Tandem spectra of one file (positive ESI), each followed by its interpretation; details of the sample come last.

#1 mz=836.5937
57.0703:31[C4H9+] 71.0858:34[C5H11+] 73.0650:8[C4H9O+] 85.1013:43[C6H13+] 87.0441:21[C4H7O2+] 89.0597:100[C4H9O2+] 117.0908:12[C6H13O2+] 133.0859:61[C6H13O3+] 155.0705:27[C8H11O3+] 177.1126:17[C8H17O4+]
What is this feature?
Likely formula C40H82O16 ([M+NH4]+, ion C40H86NO16+). Retention 6.0 min.
Possible structures for C40H82O16 [M+NH4]+ (probability): 48% CCCCCCCCCCOCCOCCOCCOCCOCCOCCOCCOCCOCCOCCOCCOCCOCCOCCOCCO | 52% something else

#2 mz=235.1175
59.0496:100[C3H7O+ (C7H12O5 lost)] 73.0287:11[C3H5O2+ (C7H14O4 lost)] 85.0285:30[C4H5O2+ (C6H14O4 lost)] 87.0443:43[C4H7O2+ (C6H12O4 lost)] 97.0283:25[C5H5O2+ (C5H14O4 lost)] 99.0442:37[C5H7O2+ (C5H12O4 lost)] 127.0392:11[C6H7O3+ (C4H12O3 lost)] 129.0550:16[C6H9O3+ (C4H10O3 lost)] 141.0547:19[C7H9O3+ (C3H10O3 lost)] 155.0704:41[C8H11O3+ (C2H8O3 lost)]
What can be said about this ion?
Ion formula C10H19O6+; adduct and structure open. Retention 4.8 min.

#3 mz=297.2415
67.0546:44[C5H7+] 81.0700:72[C6H9+] 83.0856:34[C6H11+] 95.0855:83[C7H11+] 107.0857:28[C8H11+ (C10H22O3 lost)] 109.1012:48[C8H13+ (C10H20O3 lost)] 121.1012:29[C9H13+ (C9H20O3 lost)] 232.9285:28 261.2213:27[C18H29O+ (2 H2O lost)] 279.2316:100[C18H31O2+ (H2O lost)]
Identity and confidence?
Ion formula C18H33O3+; adduct and structure open. Retention 5.5 min.

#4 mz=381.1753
75.0443:10[C3H7O2+] 81.0336:7[C5H5O+] 85.0285:15[C4H5O2+] 95.0491:25[C6H7O+] 99.0441:32[C5H7O2+] 109.0284:9[C6H5O2+] 125.0597:16[C7H9O2+] 127.0753:10[C7H11O2+] 141.0546:14[C7H9O3+] 155.0703:100[C8H11O3+]
Annotation?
Ion formula C16H29O10+; adduct and structure open. Retention 5.1 min.
Possible structures for C16H30O11 [M+H-H2O]+ (probability): 30% COCC1OC(OC2C(COC)OC(O)C(OC)C2O)C(OC)C(O)C1O | 12% COCC1OC(OC2C(COC)OC(O)C(O)C2OC)C(O)C(OC)C1O | 58% something else

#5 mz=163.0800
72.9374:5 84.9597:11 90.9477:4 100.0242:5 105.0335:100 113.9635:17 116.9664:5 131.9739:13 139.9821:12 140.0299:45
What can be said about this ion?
Unassigned. Retention 6.4 min.

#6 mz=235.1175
59.0496:100[C3H7O+ (C7H12O5 lost)] 81.0336:23[C5H5O+ (C5H14O5 lost)] 85.0285:41[C4H5O2+ (C6H14O4 lost)] 87.0441:47[C4H7O2+ (C6H12O4 lost)] 97.0284:32[C5H5O2+ (C5H14O4 lost)] 99.0441:42[C5H7O2+ (C5H12O4 lost)] 127.0391:17[C6H7O3+ (C4H12O3 lost)] 129.0546:18[C6H9O3+ (C4H10O3 lost)] 141.0548:19[C7H9O3+ (C3H10O3 lost)] 155.0701:39[C8H11O3+ (C2H8O3 lost)]
Identity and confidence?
Ion formula C10H19O6+; adduct and structure open. Retention 5.3 min.

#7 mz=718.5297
57.0703:38[C4H9+] 71.0858:31[C5H11+] 83.0855:7[C6H11+] 85.1011:41[C6H13+] 87.0441:17[C4H7O2+] 89.0597:100[C4H9O2+] 97.1011:12[C7H13+] 117.0910:6[C6H13O2+] 133.0859:62[C6H13O3+] 177.1123:24[C8H17O4+]
What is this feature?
Likely formula C35H72O13 ([M+NH4]+, ion C35H76NO13+). Retention 6.2 min.
Possible structures for C35H72O13 [M+NH4]+ (probability): 48% CCCCCCCCCCCOCCOCCOCCOCCOCCOCCOCCOCCOCCOCCOCCOCCO | 52% something else

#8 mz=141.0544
53.0391:4[C4H5+ (C3H4O3 lost)] 55.0183:4 71.0494:6[C4H7O+ (C3H2O2 lost)] 81.0336:42[C5H5O+ (C2H4O2 lost)] 85.0649:4 109.0284:100[C6H5O2+ (CH4O lost)] 111.0440:5[C6H7O2+ (CH2O lost)] 113.0596:22[C6H9O2+ (CO lost)] 113.9636:6 141.0546:14[C7H9O3+ (precursor)]
Identity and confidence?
Ion formula C7H9O3+; adduct and structure open. Retention 5.2 min.

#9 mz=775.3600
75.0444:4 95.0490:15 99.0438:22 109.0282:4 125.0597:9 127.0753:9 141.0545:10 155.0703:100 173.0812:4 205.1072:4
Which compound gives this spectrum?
Unassigned. Retention 6.3 min.

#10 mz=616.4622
57.0703:28[C4H9+] 71.0858:42[C5H11+] 83.0857:12[C6H11+] 85.1012:51[C6H13+] 87.0440:13[C4H7O2+] 89.0597:100[C4H9O2+] 99.0440:12 133.0859:72[C6H13O3+] 155.0701:42 177.1118:24[C8H17O4+]
What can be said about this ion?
Level 3: related to the [M+NH4]+ ion of Polidocanol, CCCCCCCCCCCCOCCOCCOCCOCCOCCOCCOCCOCCOCCO, with +O (+15.9949 Da). That gives C30H62O11 ([M+NH4]+). The scaffold is a hypothesis. Retention 5.9 min.

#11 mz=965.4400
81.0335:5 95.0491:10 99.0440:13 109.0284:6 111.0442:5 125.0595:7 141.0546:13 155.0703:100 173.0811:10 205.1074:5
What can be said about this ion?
No confident match or formula. Retention 5.4 min.

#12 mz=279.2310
59.0496:100[C3H7O+] 67.0545:36[C5H7+] 81.0700:61[C6H9+ (C12H22O2 lost)] 87.0442:92[C4H7O2+ (C14H24 lost)] 95.0856:64[C7H11+ (C11H20O2 lost)] 99.0441:29[C5H7O2+ (C13H24 lost)] 103.0755:99[C5H11O2+ (C13H20 lost)] 109.0283:33[C6H5O2+ (C12H26 lost)] 109.1012:35[C8H13+ (C10H18O2 lost)] 279.2307:47[C18H31O2+ (precursor)]
Which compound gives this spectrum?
Ion formula C18H31O2+; adduct and structure open. Retention 5.5 min.

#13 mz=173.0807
71.0494:47[C4H7O+ (C4H6O3 lost)] 81.0336:100[C5H5O+ (C3H8O3 lost)] 95.0491:98[C6H7O+ (C2H6O3 lost)] 97.0284:45[C5H5O2+ (C3H8O2 lost)] 99.0441:52[C5H7O2+ (C3H6O2 lost)] 109.0284:35[C6H5O2+ (C2H8O2 lost)] 113.0596:92[C6H9O2+ (C2H4O2 lost)] 122.0192:51 141.0545:38[C7H9O3+ (CH4O lost)] 150.0142:83
Identity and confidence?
Ion formula C8H13O4+; adduct and structure open. Retention 5.1 min.

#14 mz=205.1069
71.0494:22[C4H7O+ (C5H10O4 lost)] 75.0443:22[C3H7O2+ (C6H10O3 lost)] 81.0336:13[C5H5O+ (C4H12O4 lost)] 95.0491:100[C6H7O+ (C3H10O4 lost)] 97.0648:11[C6H9O+ (C3H8O4 lost)] 99.0440:85[C5H7O2+ (C4H10O3 lost)] 113.9637:16 125.0597:35[C7H9O2+ (C2H8O3 lost)] 127.0753:26[C7H11O2+ (C2H6O3 lost)] 155.0703:58[C8H11O3+ (CH6O2 lost)]
Identity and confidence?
Ion formula C9H17O5+; adduct and structure open. Retention 5.4 min.

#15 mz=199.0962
59.0496:100[C3H7O+ (C7H8O3 lost)] 81.0336:14[C5H5O+ (C5H10O3 lost)] 95.0491:12[C6H7O+ (C4H8O3 lost)] 97.0648:5[C6H9O+ (C4H6O3 lost)] 109.0284:25[C6H5O2+ (C4H10O2 lost)] 113.0597:9[C6H9O2+ (C4H6O2 lost)] 125.0596:5[C7H9O2+ (C3H6O2 lost)] 140.0468:13[C7H8O3+•] 141.0546:66[C7H9O3+ (C3H6O lost)] 199.0965:98[C10H15O4+ (precursor)]
What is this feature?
Ion formula C10H15O4+; adduct and structure open. Retention 5.6 min.

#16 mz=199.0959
59.0496:100[C3H7O+ (C7H8O3 lost)] 81.0336:11[C5H5O+ (C5H10O3 lost)] 95.0491:10[C6H7O+ (C4H8O3 lost)] 109.0284:19[C6H5O2+ (C4H10O2 lost)] 113.0596:6[C6H9O2+ (C4H6O2 lost)] 125.0596:5[C7H9O2+ (C3H6O2 lost)] 128.9508:5 140.0467:12[C7H8O3+•] 141.0546:59[C7H9O3+ (C3H6O lost)] 199.0965:83[C10H15O4+ (precursor)]
Identity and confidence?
Ion formula C10H15O4+; adduct and structure open. Retention 5.1 min.

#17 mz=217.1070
59.0496:100[C3H7O+ (C7H10O4 lost)] 81.0336:27[C5H5O+ (C5H12O4 lost)] 97.0285:7[C5H5O2+ (C5H12O3 lost)] 99.0441:8[C5H7O2+ (C5H10O3 lost)] 109.0284:32[C6H5O2+ (C4H12O3 lost)] 111.0440:8[C6H7O2+ (C4H10O3 lost)] 113.0596:22[C6H9O2+ (C4H8O3 lost)] 141.0545:41[C7H9O3+ (C3H8O2 lost)] 159.0655:8[C7H11O4+ (C3H6O lost)] 217.1059:7[C10H17O5+ (precursor)]
Annotation?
Ion formula C10H17O5+; adduct and structure open. Retention 5.3 min.

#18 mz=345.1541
81.0336:26[C5H5O+] 95.0491:57[C6H7O+] 99.0440:49[C5H7O2+] 109.0285:50[C6H5O2+] 111.0439:22[C6H7O2+] 113.0596:52[C6H9O2+] 125.0599:32[C7H9O2+] 141.0546:86[C7H9O3+] 155.0702:100[C8H11O3+ (C8H14O5 lost)] 203.1067:23[C13H15O2+ (C3H10O6 lost)]
Annotation?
Ion formula C16H25O8+; adduct and structure open. Retention 5.3 min.

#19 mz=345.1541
81.0336:36[C5H5O+] 95.0491:59[C6H7O+] 99.0442:49[C5H7O2+] 109.0284:59[C6H5O2+] 111.0445:36[C6H7O2+] 113.0598:49[C6H9O2+] 125.0597:49[C7H9O2+] 127.0755:28[C7H11O2+] 141.0545:83[C7H9O3+] 155.0703:100[C8H11O3+ (C8H14O5 lost)]
Identity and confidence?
Ion formula C16H25O8+; adduct and structure open. Retention 4.8 min.

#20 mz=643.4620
57.0703:29[C4H9+] 71.0858:33[C5H11+] 73.0650:13[C4H9O+] 85.1012:44[C6H13+] 87.0441:13[C4H7O2+] 89.0597:100[C4H9O2+] 117.0907:8[C6H13O2+] 133.0859:48[C6H13O3+] 155.0704:15[C8H11O3+] 177.1123:15[C8H17O4+]
What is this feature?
Likely formula C32H66O12 ([M+H]+, ion C32H67O12+). Retention 6.0 min.
Possible structures for C32H66O12 [M+H]+ (probability): 49% CCCCCCCCCCOCCOCCOCCOCCOCCOCCOCCOCCOCCOCCOCCO | 51% something else

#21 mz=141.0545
53.0391:5[C4H5+ (C3H4O3 lost)] 71.0494:6[C4H7O+ (C3H2O2 lost)] 81.0336:39[C5H5O+ (C2H4O2 lost)] 85.0649:4 109.0284:100[C6H5O2+ (CH4O lost)] 110.0315:3 111.0441:3 113.0597:19[C6H9O2+ (CO lost)] 113.9637:4 141.0546:13[C7H9O3+ (precursor)]
What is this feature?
Ion formula C7H9O3+; adduct and structure open. Retention 5.7 min.

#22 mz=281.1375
57.0340:9[C3H5O+] 61.0288:8[C2H5O2+] 69.0338:36[C4H5O+] 83.0493:10[C5H7O+ (C10H14O4 lost)] 85.0284:12[C4H5O2+ (C11H16O3 lost)] 107.0855:56[C8H11+ (C7H10O5 lost)] 111.0440:10[C6H7O2+ (C9H14O3 lost)] 119.0857:8[C9H11+ (C6H10O5 lost)] 129.0545:9[C6H9O3+ (C9H12O2 lost)] 135.0804:100[C9H11O+ (C6H10O4 lost)]
Annotation?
Ion formula C15H21O5+; adduct and structure open. Retention 5.5 min.
Possible structures for C15H22O6 [M+H-H2O]+ (probability): 27% Cc1ccc(C2OC(CO)C(O)C(C(O)CO)O2)cc1C | 9% Cc1ccc(C2OCC(O)C(C(O)C(O)CO)O2)cc1C | 7% Cc1ccc(C2OCC(O)C(C(O)C(O)CO)O2)c(C)c1 | 57% something else

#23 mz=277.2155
67.0546:28[C5H7+] 69.0702:24[C5H9+] 71.0858:44[C5H11+] 81.0700:26[C6H9+ (C12H20O2 lost)] 93.0700:49[C7H9+ (C11H20O2 lost)] 95.0855:30[C7H11+ (C11H18O2 lost)] 107.0852:36[C8H11+ (C10H18O2 lost)] 121.1011:33[C9H13+ (C9H16O2 lost)] 149.1329:24[C11H17+ (C7H12O2 lost)] 277.2162:100[C18H29O2+ (precursor)]
What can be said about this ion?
Ion formula C18H29O2+; adduct and structure open. Likely class: Fatty Acyls. Retention 5.6 min.

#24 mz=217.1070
59.0496:100[C3H7O+ (C7H10O4 lost)] 81.0337:26[C5H5O+ (C5H12O4 lost)] 97.0284:7[C5H5O2+ (C5H12O3 lost)] 99.0441:8[C5H7O2+ (C5H10O3 lost)] 109.0285:28[C6H5O2+ (C4H12O3 lost)] 111.0438:10[C6H7O2+ (C4H10O3 lost)] 113.0597:17[C6H9O2+ (C4H8O3 lost)] 141.0545:39[C7H9O3+ (C3H8O2 lost)] 176.9720:16 217.1059:9[C10H17O5+ (precursor)]
Best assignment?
Ion formula C10H17O5+; adduct and structure open. Retention 4.8 min.

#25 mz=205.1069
71.0494:22[C4H7O+ (C5H10O4 lost)] 75.0443:23[C3H7O2+ (C6H10O3 lost)] 81.0336:14[C5H5O+ (C4H12O4 lost)] 95.0491:100[C6H7O+ (C3H10O4 lost)] 97.0649:11[C6H9O+ (C3H8O4 lost)] 99.0441:91[C5H7O2+ (C4H10O3 lost)] 113.9636:16 125.0597:39[C7H9O2+ (C2H8O3 lost)] 127.0754:26[C7H11O2+ (C2H6O3 lost)] 155.0703:60[C8H11O3+ (CH6O2 lost)]
Annotation?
Ion formula C9H17O5+; adduct and structure open. Retention 4.9 min.

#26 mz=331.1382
81.0336:70[C5H5O+] 95.0490:49[C6H7O+] 99.0440:47[C5H7O2+] 109.0284:95[C6H5O2+] 111.0440:38[C6H7O2+] 113.0598:59[C6H9O2+] 125.0598:36[C7H9O2+] 127.0753:25[C7H11O2+] 141.0546:100[C7H9O3+ (C8H14O5 lost)] 155.0704:76[C8H11O3+ (C7H12O5 lost)]
Annotation?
Ion formula probably C15H23O8+. Retention 5.3 min.

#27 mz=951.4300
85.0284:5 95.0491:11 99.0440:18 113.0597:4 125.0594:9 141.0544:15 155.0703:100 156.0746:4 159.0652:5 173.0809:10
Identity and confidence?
Not annotated. Retention 6.3 min.

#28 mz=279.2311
57.0704:15[C4H9+] 67.0546:60[C5H7+] 81.0700:100[C6H9+ (C12H22O2 lost)] 95.0855:100[C7H11+ (C11H20O2 lost)] 109.1012:36[C8H13+ (C10H18O2 lost)] 123.1167:19[C9H15+ (C9H16O2 lost)] 135.1169:12[C10H15+ (C8H16O2 lost)] 137.1325:15[C10H17+ (C8H14O2 lost)] 173.1321:12 279.2317:36[C18H31O2+ (precursor)]
Identity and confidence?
Ion formula C18H31O2+; adduct and structure open. Likely class: Fatty Acyls. Retention 6.2 min.

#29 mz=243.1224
59.0496:100[C3H7O+ (C9H12O4 lost)] 81.0336:9[C5H5O+ (C7H14O4 lost)] 97.0648:7[C6H9O+ (C6H10O4 lost)] 103.0754:25[C5H11O2+ (C7H8O3 lost)] 109.0284:30[C6H5O2+ (C6H14O3 lost)] 125.0596:7[C7H9O2+ (C5H10O3 lost)] 141.0546:21[C7H9O3+ (C5H10O2 lost)] 185.0809:29[C9H13O4+ (C3H6O lost)] 226.0815:7 243.1225:99[C12H19O5+ (precursor)]
Identity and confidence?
Ion formula C12H19O5+; adduct and structure open. Retention 5.0 min.

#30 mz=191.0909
69.0338:22[C4H5O+ (C4H10O4 lost)] 71.0494:36[C4H7O+ (C4H8O4 lost)] 75.0443:51[C3H7O2+ (C5H8O3 lost)] 81.0337:30[C5H5O+ (C3H10O4 lost)] 85.0285:91[C4H5O2+ (C4H10O3 lost)] 95.0491:81[C6H7O+ (C2H8O4 lost)] 99.0440:100[C5H7O2+ (C3H8O3 lost)] 109.0284:58[C6H5O2+ (C2H10O3 lost)] 125.0597:25[C7H9O2+ (CH6O3 lost)] 155.0705:28[C8H11O3+ (2 H2O lost)]
What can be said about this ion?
Ion formula C8H15O5+; adduct and structure open. Retention 5.2 min.
Possible structures (probability): 10% 2,3-dimethoxy-6,8-dioxabicyclo[3.2.1]octan-4-ol, COC1C2COC(O2)C(O)C1OC as [M+H]+ | 9% COCC1OC(O)C(OC)C(O)C1O as [M+H-H2O]+ | 81% something else

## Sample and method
Sample origin: Homo sapiens
MS platform: Q Exactive
Sample metadata: time: 12:00 h; extract: 80% methanol; material: saliva
Dataset: SEED - Saliva Dataset
Keywords: saliva, human, SEED
Repository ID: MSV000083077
